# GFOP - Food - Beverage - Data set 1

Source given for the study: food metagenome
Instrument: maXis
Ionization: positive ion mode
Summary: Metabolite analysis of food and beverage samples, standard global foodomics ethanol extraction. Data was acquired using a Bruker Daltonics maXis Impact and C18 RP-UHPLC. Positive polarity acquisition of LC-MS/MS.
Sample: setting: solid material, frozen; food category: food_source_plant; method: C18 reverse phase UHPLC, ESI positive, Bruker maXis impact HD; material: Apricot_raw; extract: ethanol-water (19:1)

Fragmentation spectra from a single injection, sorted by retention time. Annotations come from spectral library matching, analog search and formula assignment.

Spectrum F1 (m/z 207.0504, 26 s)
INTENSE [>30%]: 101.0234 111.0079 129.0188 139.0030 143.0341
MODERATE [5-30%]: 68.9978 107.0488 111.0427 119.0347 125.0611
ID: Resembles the [M+H]+ spectrum of Citric acid (O=C(O)CC(O)(CC(=O)O)C(=O)O, m/z 193.0343); the precursor differs by +CH2. So [M+H]+ of C7H10O7. The formula is firmer than the structure.

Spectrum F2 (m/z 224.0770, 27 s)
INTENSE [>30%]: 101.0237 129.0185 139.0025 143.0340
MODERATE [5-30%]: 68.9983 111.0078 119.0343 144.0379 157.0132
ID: C7H14NO7+; most likely C7H10O7 as [M+NH4]+. No structure assigned. Class: Carboxylic acids and derivatives. Confidence 1.00.
Possible structures for C7H10O7 [M+NH4]+ (probability): 3-Hydroxy-3-(methoxycarbonyl)pentanedioic acid, COC(=O)C(O)(CC(=O)O)CC(=O)O 27%; 2-hydroxy-2-(2-methoxy-2-oxoethyl)butanedioic acid, COC(=O)CC(O)(CC(=O)O)C(=O)O 7%; something else 66%

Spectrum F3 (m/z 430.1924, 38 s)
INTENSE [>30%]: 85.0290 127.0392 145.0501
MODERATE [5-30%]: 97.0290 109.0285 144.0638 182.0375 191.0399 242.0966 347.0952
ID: Peaks explained: 145.0501 C6H9O4+, 127.0392 C6H7O3+. The ion is C16H32NO12+. Confidence 0.98.

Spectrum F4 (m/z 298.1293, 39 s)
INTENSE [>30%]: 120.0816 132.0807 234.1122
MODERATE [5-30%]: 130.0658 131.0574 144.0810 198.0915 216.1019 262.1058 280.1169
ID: Fragments: 234.1122 C13H16NO3+, 144.0810 C10H10N+, 132.0807 C9H10N+, 120.0816 C8H10N+. C14H20NO6+; most likely C14H19NO6 as [M+H]+. No structure assigned. Class: Carboxylic acids and derivatives. Confidence 0.98.
Possible structures for C14H19NO6 [M+H]+ (probability): O=C(O)C(Cc1ccccc1)NCC1(O)OCC(O)C1O 28%; O=CC(NC(Cc1ccccc1)C(=O)O)C(O)C(O)CO (in silico) 5%; O=C(O)C(Cc1ccccc1)N=CC(O)C(O)C(O)CO (in silico) 3%; something else 64%

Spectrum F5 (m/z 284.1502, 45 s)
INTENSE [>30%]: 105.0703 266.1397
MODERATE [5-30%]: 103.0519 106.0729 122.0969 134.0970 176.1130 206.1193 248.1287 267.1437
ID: C14H22NO5+; most likely C14H21NO5 as [M+H]+. No structure assigned. Confidence 0.97.
Possible structures for C14H21NO5 [M+H]+ (probability): 3,4,5,6-tetrahydroxy-2-(2-phenylethylamino)hexanal, O=CC(NCCc1ccccc1)C(O)C(O)C(O)CO 14%; OCC1OC(O)(CNCCc2ccccc2)C(O)C1O (in silico) 5%; OC1COC(O)(CNCCc2ccccc2)C(O)C1O (in silico) 5%; OCC1(O)OC(CNCCc2ccccc2)C(O)C1O 3%; something else 73%

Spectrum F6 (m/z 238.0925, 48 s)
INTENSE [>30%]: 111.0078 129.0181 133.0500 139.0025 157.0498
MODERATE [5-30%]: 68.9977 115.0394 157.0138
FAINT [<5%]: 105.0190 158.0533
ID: C8H16NO7+; most likely C8H12O7 as [M+NH4]+. No structure assigned. Class: Carboxylic acids and derivatives. Confidence 1.00.
Possible structures for C8H12O7 [M+NH4]+ (probability): 2-(2-ethoxy-2-oxoethyl)-2-hydroxybutanedioic acid, CCOC(=O)CC(O)(CC(=O)O)C(=O)O 24%; 3-ethoxycarbonyl-3-hydroxypentanedioic acid, CCOC(=O)C(O)(CC(=O)O)CC(=O)O 6%; something else 70%

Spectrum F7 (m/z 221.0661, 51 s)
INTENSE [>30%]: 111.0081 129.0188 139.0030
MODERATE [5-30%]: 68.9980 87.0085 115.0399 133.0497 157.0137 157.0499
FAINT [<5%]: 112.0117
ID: C8H13O7+; most likely C8H12O7 as [M+H]+. No structure assigned. Class: Carboxylic acids and derivatives. Confidence 1.00.
Possible structures for C8H12O7 [M+H]+ (probability): 2-(2-ethoxy-2-oxoethyl)-2-hydroxybutanedioic acid, CCOC(=O)CC(O)(CC(=O)O)C(=O)O 40%; Citronensauredimethylester, COC(=O)CC(O)(CC(=O)OC)C(=O)O 4%; 3-ethoxycarbonyl-3-hydroxypentanedioic acid, CCOC(=O)C(O)(CC(=O)O)CC(=O)O 3%; something else 53%

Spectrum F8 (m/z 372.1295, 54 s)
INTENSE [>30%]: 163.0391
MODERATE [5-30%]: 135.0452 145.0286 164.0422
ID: C16H22NO9+; most likely C16H18O9 as [M+NH4]+. No structure assigned. Class: Cinnamic acids and derivatives. Confidence 1.00.

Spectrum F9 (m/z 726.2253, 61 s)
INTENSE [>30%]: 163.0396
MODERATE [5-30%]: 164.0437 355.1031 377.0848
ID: The ion is C32H40NO18+. Another ion of the same compound would help confirm this. Confidence 0.96.

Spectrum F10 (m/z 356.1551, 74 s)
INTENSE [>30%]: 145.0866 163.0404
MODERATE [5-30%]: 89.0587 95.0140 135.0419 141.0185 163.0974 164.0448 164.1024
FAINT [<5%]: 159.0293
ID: C13H26NO10+; most likely C13H22O10 as [M+NH4]+. No structure assigned. Confidence 0.96.

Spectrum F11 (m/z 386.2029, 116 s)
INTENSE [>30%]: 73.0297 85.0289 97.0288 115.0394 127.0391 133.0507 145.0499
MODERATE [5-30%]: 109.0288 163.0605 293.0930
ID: C15H32NO10+; most likely C15H28O10 as [M+NH4]+. No structure assigned. Confidence 0.97.
Possible structures for C15H28O10 [M+NH4]+ (probability): CCCCOC1OC(COC2OCC(O)C(O)C2O)C(O)C(O)C1O (in silico) 7%; CCC(C)OC1OC(COC2OCC(O)C(O)C2O)C(O)C(O)C1O (in silico) 5%; CC(C)COC1OC(COC2OCC(O)C(O)C2O)C(O)C(O)C1O (in silico) 4%; something else 84%

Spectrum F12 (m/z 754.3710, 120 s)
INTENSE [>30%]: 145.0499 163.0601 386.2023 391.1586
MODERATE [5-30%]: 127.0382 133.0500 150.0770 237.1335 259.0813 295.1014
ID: Unknown.

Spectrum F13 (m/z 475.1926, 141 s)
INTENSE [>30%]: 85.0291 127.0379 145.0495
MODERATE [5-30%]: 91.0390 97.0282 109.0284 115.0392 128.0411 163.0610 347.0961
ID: Main product ions: 163.0610 C6H11O5+, 145.0495 C6H9O4+, 109.0284 C6H5O2+, 97.0282 C5H5O2+, 91.0390 C3H7O3+, 85.0291 C4H5O2+. Neutral formula C20H27NO11 ([M+NH4]+); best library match amygdalin, SMILES N#CC(OC1OC(COC2OC(CO)C(O)C(O)C2O)C(O)C(O)C1O)c1ccccc1. A positional isomer or stereoisomer could give the same spectrum. Belongs to Organic oxygen compounds / Organooxygen compounds.

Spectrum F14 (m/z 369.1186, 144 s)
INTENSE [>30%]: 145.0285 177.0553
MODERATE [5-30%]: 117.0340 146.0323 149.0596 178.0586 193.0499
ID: 3-O-Feruloylquinic acid, COc1cc(C=CC(=O)OC2CC(O)(C(=O)O)CC(O)C2O)ccc1O or a close isomer (C17H20O9, [M+H]+). Class: Organooxygen compounds. Confidence 0.95.
Possible structures for C17H20O9 [M+H]+ (probability): 3-O-Feruloylquinic acid, COc1cc(C=CC(=O)OC2CC(O)(C(=O)O)CC(O)C2O)ccc1O 34%; COc1ccc(C=CC(=O)OC2CC(O)(C(=O)O)CC(O)C2O)cc1O 8%; 4-Feruloylquinic acid, COc1cc(C=CC(=O)OC2C(O)CC(O)(C(=O)O)CC2O)ccc1O 4%; something else 54%

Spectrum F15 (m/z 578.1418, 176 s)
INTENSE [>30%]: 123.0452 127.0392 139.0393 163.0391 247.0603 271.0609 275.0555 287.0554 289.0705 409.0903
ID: Unknown.

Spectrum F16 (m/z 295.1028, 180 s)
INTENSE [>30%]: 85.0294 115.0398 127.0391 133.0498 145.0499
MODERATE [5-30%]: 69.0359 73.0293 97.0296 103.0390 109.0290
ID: The ion is C11H19O9+. Confidence 1.00.

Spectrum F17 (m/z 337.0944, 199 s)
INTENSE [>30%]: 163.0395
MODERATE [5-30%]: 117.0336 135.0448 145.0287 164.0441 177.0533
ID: Assigned ions: 163.0395 C9H7O3+, 145.0287 C9H5O2+, 135.0448 C8H7O2+, 117.0336 C8H5O+. C16H17O8+; most likely C16H16O8 as [M+H]+. No structure assigned. Class: Cinnamic acids and derivatives. Confidence 0.81.
Possible structures for C16H16O8 [M+H]+ (probability): Dactylifric acid, O=C(C=Cc1ccc(O)c(O)c1)OC1C=C(C(=O)O)CC(O)C1O 14%; 3-Caffeoylquinic acid lactone, O=C(C=Cc1ccc(O)c(O)c1)OC1CC2(O)CC(OC2=O)C1O 9%; 4-o-caffeoylshikimic acid, O=C(C=Cc1ccc(O)c(O)c1)OC1C(O)C=C(C(=O)O)CC1O 7%; O=C(C=Cc1ccc(O)c(O)c1)OC12CC(O)C(O)C(C1)OC2=O 5%; something else 65%

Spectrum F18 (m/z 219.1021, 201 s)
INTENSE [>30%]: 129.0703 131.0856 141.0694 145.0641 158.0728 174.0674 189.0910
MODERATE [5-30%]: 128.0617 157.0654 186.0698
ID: The ion is C13H15O3+. Confidence 1.00.

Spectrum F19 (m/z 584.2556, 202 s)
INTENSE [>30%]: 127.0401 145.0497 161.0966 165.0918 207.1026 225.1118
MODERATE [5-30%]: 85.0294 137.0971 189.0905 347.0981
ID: Fragment formulas: 225.1118 C12H17O4+, 207.1026 C12H15O3+, 165.0918 C10H13O2+, 161.0966 C11H13O+, 145.0497 C6H9O4+, 127.0401 C6H7O3+. C24H42NO15+; most likely C24H38O15 as [M+NH4]+. No structure assigned. Confidence 0.95.

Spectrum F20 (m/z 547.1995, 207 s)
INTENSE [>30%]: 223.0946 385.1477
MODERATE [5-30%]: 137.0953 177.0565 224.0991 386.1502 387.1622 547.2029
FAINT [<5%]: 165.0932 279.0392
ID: C22H36NaO14+; most likely C22H36O14 as [M+Na]+. No structure assigned. Confidence 0.97.

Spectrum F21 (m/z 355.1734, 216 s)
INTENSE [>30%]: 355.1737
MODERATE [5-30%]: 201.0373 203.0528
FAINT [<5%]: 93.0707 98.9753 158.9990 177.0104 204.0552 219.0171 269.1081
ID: C16H28NaO7+; most likely C16H28O7 as [M+Na]+. No structure assigned. Confidence 0.94.

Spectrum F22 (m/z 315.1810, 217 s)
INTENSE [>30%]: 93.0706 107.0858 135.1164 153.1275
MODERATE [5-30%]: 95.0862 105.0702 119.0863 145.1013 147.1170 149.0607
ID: The ion is C16H27O6+. Confidence 0.99.

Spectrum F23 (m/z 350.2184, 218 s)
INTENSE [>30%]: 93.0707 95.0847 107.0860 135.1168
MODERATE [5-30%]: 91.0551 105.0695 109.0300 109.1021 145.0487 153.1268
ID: C16H32NO7+; most likely C16H28O7 as [M+NH4]+. No structure assigned. Class: Prenol lipids. Confidence 0.97.
Possible structures for C16H28O7 [M+NH4]+ (probability): CC(C)C1(OC2OC(CO)C(O)C(O)C2O)CC=C(CO)CC1 5%; CC(C)=CCC(O)C(C)=CCOC1OC(CO)C(O)C(O)C1O 5%; something else 90%

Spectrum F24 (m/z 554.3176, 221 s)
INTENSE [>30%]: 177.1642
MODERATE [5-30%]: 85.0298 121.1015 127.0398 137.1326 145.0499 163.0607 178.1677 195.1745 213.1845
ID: Peaks explained: 213.1845 C13H25O2+, 195.1745 C13H23O+, 177.1642 C13H21+, 121.1015 C9H13+. C25H48NO12+; most likely C25H44O12 as [M+NH4]+. No structure assigned. Confidence 0.97.

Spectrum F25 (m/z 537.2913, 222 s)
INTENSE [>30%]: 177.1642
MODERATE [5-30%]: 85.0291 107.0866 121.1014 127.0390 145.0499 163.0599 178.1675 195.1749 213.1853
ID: Main product ions: 213.1853 C13H25O2+, 195.1749 C13H23O+, 177.1642 C13H21+, 121.1014 C9H13+. The ion is C25H45O12+. Confidence 0.99.

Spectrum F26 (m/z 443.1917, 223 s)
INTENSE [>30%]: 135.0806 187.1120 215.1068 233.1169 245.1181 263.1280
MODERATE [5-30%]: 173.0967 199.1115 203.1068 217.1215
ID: C21H31O10+; most likely C21H30O10 as [M+H]+. No structure assigned. Class: Prenol lipids. Confidence 0.99.
Possible structures for C21H30O10 [M+H]+ (probability): CC(C=CC1(O)C(C)=CC(=O)CC1(C)COC1OC(CO)C(O)C(O)C1O)=CC(=O)O 8%; CC(C=CC1(O)C(COC2OC(CO)C(O)C(O)C2O)=CC(=O)CC1(C)C)=CC(=O)O 5%; something else 87%

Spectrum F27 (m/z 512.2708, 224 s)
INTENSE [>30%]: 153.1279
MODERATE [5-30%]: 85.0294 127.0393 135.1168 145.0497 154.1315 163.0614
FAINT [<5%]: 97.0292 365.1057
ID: C22H42NO12+; most likely C22H38O12 as [M+NH4]+. No structure assigned. Confidence 0.97.

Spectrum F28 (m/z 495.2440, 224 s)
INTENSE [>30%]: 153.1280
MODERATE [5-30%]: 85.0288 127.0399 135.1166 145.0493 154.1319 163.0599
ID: The ion is C22H39O12+. Confidence 0.99.

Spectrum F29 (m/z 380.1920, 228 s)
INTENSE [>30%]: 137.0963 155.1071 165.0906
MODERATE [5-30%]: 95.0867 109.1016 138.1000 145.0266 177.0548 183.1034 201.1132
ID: Assigned ions: 177.0548 C10H9O3+, 165.0906 C10H13O2+, 155.1071 C9H15O2+, 137.0963 C9H13O+. C16H30NO9+; most likely C16H26O9 as [M+NH4]+. No structure assigned. Confidence 0.96.
Possible structures for C16H26O9 [M+NH4]+ (probability): CC1=C(COC2OC(CO)C(O)C(O)C2O)C(C(CO)C(=O)O)CC1 15%; something else 85%

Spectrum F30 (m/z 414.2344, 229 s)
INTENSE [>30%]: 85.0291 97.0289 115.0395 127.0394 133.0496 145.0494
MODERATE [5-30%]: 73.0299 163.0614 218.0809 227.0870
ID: The ion is C17H36NO10+. Class: Fatty Acyls. Confidence 1.00.

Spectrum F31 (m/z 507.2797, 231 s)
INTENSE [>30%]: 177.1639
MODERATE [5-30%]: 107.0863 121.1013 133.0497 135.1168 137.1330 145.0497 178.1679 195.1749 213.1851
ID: Assigned ions: 213.1851 C13H25O2+, 195.1749 C13H23O+, 177.1639 C13H21+, 121.1013 C9H13+. The ion is C24H43O11+. Class: Prenol lipids. Confidence 1.00.

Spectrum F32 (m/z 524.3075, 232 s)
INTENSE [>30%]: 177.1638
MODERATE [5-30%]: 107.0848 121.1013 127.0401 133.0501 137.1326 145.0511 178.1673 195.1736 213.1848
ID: Main product ions: 213.1848 C13H25O2+, 177.1638 C13H21+, 133.0501 C5H9O4+, 121.1013 C9H13+. C24H46NO11+; most likely C24H42O11 as [M+NH4]+. No structure assigned. Class: Prenol lipids. Confidence 0.93.

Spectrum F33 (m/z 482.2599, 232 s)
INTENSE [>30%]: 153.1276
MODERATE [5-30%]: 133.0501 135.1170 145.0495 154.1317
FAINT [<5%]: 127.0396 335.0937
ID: C21H40NO11+; most likely C21H36O11 as [M+NH4]+. No structure assigned. Confidence 0.96.
Possible structures for C21H36O11 [M+NH4]+ (probability): C=CC1(C)CCC(C(C)(C)OC2OC(COC3OCC(O)(CO)C3O)C(O)C(O)C2O)O1 13%; CC1(C)C2CCC(O)(COC3OC(COC4OCC(O)(CO)C4O)C(O)C(O)C3O)C1C2 4%; CC1(C)OC2(C)CCC1CC2OC1OC(COC2OCC(O)(CO)C2O)C(O)C(O)C1O 4%; Linalool oxide D 3-[apiosyl-(1->6)-glucoside], C=CC1(C)CCC(OC2OC(COC3OCC(O)(CO)C3O)C(O)C(O)C2O)C(C)(C)O1 4%; something else 75%

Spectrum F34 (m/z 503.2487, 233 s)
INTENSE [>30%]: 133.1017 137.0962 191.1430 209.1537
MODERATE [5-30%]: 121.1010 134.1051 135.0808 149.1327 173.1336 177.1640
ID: The ion is C24H39O11+. Class: Fatty Acyls. Confidence 1.00.

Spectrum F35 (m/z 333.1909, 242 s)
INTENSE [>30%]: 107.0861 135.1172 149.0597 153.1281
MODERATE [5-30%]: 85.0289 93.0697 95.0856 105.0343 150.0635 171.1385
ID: C16H29O7+; most likely C16H28O7 as [M+H]+. No structure assigned. Confidence 0.91.

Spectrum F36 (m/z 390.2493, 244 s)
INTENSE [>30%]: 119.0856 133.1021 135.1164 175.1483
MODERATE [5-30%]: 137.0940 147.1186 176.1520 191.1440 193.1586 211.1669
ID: C19H36NO7+; most likely C19H32O7 as [M+NH4]+. No structure assigned. Class: Prenol lipids. Confidence 0.94.

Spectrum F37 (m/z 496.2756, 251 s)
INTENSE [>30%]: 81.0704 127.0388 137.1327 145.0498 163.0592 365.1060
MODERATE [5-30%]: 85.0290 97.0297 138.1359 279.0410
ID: C22H42NO11+; most likely C22H38O11 as [M+NH4]+. No structure assigned. Confidence 0.94.
Possible structures for C22H38O11 [M+NH4]+ (probability): Jasminoside N, CC(C)=CCCC(C)=CCOC1OC(COC2OC(CO)C(O)C(O)C2O)C(O)C(O)C1O 12%; C=CC(C)(CCC=C(C)C)OC1OC(CO)C(OC2OC(CO)C(O)C(O)C2O)C(O)C1O 9%; CC(C)=CCCC(C)=CCOC1OC(CO)C(OC2OC(CO)C(O)C(O)C2O)C(O)C1O 6%; C=CC(C)(CCC=C(C)C)OC1OC(COC2OC(CO)C(O)C(O)C2O)C(O)C(O)C1O (in silico) 3%; something else 70%

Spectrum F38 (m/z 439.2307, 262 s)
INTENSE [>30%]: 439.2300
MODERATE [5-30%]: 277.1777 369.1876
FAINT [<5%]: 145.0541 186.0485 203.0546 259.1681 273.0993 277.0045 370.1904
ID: C21H36NaO8+; most likely C21H36O8 as [M+Na]+. No structure assigned. Class: Prenol lipids. Confidence 0.95.
